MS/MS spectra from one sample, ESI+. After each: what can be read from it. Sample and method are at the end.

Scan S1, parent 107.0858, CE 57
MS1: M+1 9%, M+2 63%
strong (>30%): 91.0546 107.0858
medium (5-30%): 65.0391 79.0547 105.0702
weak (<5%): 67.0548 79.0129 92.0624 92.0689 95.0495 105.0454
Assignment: The ion is C8H11+. May be an in-source fragment. Retention 1.4 min.
Peaks: 65.0391 C5H5+ loss of C3H6; 79.0547 C6H7+ loss of C2H4; 91.0546 C7H7+ loss of CH4; 107.0858 C8H11+ precursor

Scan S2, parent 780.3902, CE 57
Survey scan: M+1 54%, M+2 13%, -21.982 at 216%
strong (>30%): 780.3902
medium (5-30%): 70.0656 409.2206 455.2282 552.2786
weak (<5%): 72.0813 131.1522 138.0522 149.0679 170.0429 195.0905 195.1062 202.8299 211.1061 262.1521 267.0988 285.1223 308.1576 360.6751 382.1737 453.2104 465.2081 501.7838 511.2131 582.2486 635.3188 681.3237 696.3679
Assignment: Likely formula C37H55N7O10 ([M+Na]+, ion C37H55N7NaO10+). Class: Carboxylic acids and derivatives. Retention 2.5 min.
Peaks: 70.0656 C4H8N+; 72.0813 C4H10N+; 195.0905 C11H12N2Na+; 211.1061 C8H16N2NaO3+; 262.1521 C9H20N5O4+; 285.1223 C14H18N2NaO3+; 308.1576 C10H22N5O6+; 465.2081 C18H30N6NaO7+; 511.2131 C19H32N6NaO9+; 681.3237 C32H46N6NaO9+ loss of C5H9NO; 780.3902 C37H55N7NaO10+ precursor

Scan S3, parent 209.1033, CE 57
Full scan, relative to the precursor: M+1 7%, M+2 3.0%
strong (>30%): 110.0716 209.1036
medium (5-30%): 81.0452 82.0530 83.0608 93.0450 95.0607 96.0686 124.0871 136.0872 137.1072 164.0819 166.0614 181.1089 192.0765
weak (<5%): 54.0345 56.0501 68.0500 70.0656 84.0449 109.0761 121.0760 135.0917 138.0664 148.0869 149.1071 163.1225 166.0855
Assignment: The ion is C9H13N4O2+. Class: Carboxylic acids and derivatives. May be an in-source fragment. Retention 2.2 min.
Peaks: 54.0345 C3H4N+; 56.0501 C3H6N+; 68.0500 C4H6N+; 70.0656 C4H8N+; 81.0452 C4H5N2+; 83.0608 C4H7N2+; 84.0449 C4H6NO+; 93.0450 C5H5N2+; 95.0607 C5H7N2+; 109.0761 C6H9N2+; 110.0716 C5H8N3+ loss of C4H5NO2; 121.0760 C7H9N2+ loss of C2H4N2O2; 124.0871 C6H10N3+ loss of C3H3NO2; 135.0917 C8H11N2+ loss of CH2N2O2; 136.0872 C7H10N3+ loss of C2H3NO2; 137.1072 C8H13N2+ loss of CN2O2; 148.0869 C8H10N3+ loss of CH3NO2; 164.0819 C8H10N3O+ loss of CH3NO; 166.0614 C7H8N3O2+ loss of C2H5N; 181.1089 C8H13N4O+ loss of CO; 192.0765 C9H10N3O2+ loss of NH3; 209.1036 C9H13N4O2+ precursor

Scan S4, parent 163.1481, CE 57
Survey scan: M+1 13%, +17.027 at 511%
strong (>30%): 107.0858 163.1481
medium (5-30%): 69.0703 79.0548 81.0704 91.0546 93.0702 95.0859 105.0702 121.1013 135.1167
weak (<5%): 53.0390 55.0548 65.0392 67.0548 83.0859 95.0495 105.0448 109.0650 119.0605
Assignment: The ion is C12H19+. Retention 1.4 min.
Peaks: 55.0548 C4H7+; 65.0392 C5H5+ loss of C7H14; 69.0703 C5H9+ loss of C7H10; 79.0548 C6H7+ loss of C6H12; 81.0704 C6H9+ loss of C6H10; 91.0546 C7H7+ loss of C5H12; 93.0702 C7H9+ loss of C5H10; 95.0859 C7H11+ loss of C5H8; 105.0702 C8H9+ loss of C4H10; 107.0858 C8H11+ loss of C4H8; 121.1013 C9H13+ loss of C3H6; 135.1167 C10H15+ loss of C2H4; 163.1481 C12H19+ precursor

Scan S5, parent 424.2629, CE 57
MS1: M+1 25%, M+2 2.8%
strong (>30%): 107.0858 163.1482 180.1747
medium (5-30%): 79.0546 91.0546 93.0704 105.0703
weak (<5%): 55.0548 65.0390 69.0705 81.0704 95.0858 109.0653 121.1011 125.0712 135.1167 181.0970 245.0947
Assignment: C22H38N3O3S+ fits the precursor and fragments; [M+H]+ of C22H37N3O3S. Structure not assigned. Retention 1.5 min.
Peaks: 79.0546 C6H7+; 91.0546 C7H7+; 93.0704 C7H9+; 105.0703 C8H9+; 107.0858 C8H11+; 163.1482 C12H19+; 180.1747 C12H22N+

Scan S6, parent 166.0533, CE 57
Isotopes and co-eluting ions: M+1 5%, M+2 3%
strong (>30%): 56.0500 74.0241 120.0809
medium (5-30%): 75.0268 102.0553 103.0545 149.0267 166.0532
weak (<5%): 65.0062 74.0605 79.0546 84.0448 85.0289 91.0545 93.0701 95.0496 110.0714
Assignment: The ion is C5H12NO3S+. Class: Carboxylic acids and derivatives. Retention 2.8 min.
Peaks: 56.0500 C3H6N+; 74.0241 C2H4NO2+ loss of C3H8OS; 102.0553 C4H8NO2+ loss of CH4OS; 149.0267 C5H9O3S+ loss of NH3; 166.0532 C5H12NO3S+ precursor

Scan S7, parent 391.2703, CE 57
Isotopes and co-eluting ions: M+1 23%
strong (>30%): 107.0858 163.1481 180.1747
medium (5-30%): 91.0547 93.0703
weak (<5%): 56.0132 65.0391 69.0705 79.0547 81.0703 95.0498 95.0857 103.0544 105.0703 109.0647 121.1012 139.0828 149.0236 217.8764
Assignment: C21H35N4O3+ fits the precursor and fragments; [M+H]+ of C21H34N4O3. Structure not assigned. Retention 1.5 min.
Peaks: 91.0547 C7H7+; 93.0703 C7H9+; 105.0703 C8H9+; 107.0858 C8H11+; 163.1481 C12H19+; 180.1747 C12H22N+

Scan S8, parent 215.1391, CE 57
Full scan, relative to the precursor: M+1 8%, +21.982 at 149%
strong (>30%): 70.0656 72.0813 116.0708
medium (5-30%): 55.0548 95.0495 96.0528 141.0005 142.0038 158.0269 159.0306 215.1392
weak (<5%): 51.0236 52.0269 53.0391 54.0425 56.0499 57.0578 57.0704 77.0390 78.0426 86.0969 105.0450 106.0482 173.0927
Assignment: Tentative: Valylproline (C10H18N2O3, [M+H]+), CC(C)C(N)C(=O)N1CCCC1C(=O)O, or a close isomer. Compound class: Organic acids and derivatives / Carboxylic acids and derivatives. Retention 2.5 min.
Peaks: 55.0548 C4H7+; 70.0656 C4H8N+; 72.0813 C4H10N+; 86.0969 C5H12N+; 116.0708 C5H10NO2+ loss of C5H9NO; 215.1392 C10H19N2O3+ precursor

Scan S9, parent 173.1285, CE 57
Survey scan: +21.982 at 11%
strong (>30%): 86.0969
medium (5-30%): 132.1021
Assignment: The ion is C8H17N2O2+. Class: Carboxylic acids and derivatives. May be an in-source fragment. Retention 2.3 min.
Peaks: 86.0969 C5H12N+ loss of C3H5NO2; 132.1021 C6H14NO2+ loss of C2H3N

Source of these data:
MS platform: Thermo Q Exactive HF hybrid Orbitrap
Medium: Brain Heart Infusion
Run type: medium control
Treatment: Memantinehydrochloride
Material: bacterial growth medium
Dose: 20 µM
Sample metadata: sample source: bacterial growth media
Project: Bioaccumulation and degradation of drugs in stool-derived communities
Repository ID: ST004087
